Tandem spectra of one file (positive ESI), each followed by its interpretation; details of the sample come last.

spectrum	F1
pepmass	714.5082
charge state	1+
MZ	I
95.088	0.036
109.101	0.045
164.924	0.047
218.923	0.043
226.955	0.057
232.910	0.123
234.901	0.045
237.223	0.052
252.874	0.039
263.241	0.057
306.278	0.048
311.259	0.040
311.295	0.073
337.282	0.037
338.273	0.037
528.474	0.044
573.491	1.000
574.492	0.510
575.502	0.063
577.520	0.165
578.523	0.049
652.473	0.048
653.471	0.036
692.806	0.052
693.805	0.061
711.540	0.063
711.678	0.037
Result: Level 3: PE 34:3 | C39H72NO8P | [M+H]+. Only the total of carbons and double bonds is known. RT 9.9 min.

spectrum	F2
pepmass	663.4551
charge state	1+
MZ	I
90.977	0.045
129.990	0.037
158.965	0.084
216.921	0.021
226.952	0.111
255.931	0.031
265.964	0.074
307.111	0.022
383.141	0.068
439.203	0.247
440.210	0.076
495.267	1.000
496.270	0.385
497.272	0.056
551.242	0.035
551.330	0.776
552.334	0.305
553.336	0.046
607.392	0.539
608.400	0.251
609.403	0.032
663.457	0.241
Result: Main product ions: 551.330 C34H48O4P+, 495.267 C30H40O4P+. C42H63O4P, seen as [M+H]+. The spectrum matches Tris(2,4-di-tert-butylphenyl)phosphate, CC(C)(C)c1ccc(OP(=O)(Oc2ccc(C(C)(C)C)cc2C(C)(C)C)Oc2ccc(C(C)(C)C)cc2C(C)(C)C)c(C(C)(C)C)c1 (MSI level 2). (Organic acids and derivatives > Organic phosphoric acids and derivatives). RT 11.3 min.

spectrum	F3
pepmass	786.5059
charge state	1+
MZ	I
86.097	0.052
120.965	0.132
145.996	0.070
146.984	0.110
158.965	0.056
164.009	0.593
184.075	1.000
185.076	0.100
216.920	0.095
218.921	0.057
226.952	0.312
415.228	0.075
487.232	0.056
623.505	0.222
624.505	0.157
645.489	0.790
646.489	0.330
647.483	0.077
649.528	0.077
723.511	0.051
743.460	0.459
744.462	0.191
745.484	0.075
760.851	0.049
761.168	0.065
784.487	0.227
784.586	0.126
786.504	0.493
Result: Composition C43H74NNaO8P+; not identified further. RT 10.2 min.

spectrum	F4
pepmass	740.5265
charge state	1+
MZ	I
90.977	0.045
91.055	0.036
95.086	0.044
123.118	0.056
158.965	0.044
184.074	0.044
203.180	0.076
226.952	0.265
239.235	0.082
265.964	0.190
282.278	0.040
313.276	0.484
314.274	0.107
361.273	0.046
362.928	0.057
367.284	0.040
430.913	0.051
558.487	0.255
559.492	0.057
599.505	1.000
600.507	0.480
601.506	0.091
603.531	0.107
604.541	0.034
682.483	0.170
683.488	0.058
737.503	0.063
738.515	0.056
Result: Fragments: 599.505 C39H67O4+, 313.276 C19H37O3+. phosphatidylethanolamine; PE 36:4; C41H74NO8P; [M+H]+. RT 12.1 min.

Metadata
Species: Mus musculus
Mass spectrometer: impact
Preparation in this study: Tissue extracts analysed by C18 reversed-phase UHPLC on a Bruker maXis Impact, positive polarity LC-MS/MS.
Method: C18 RP-UHPLC positive maXis Impact
Material: cervix
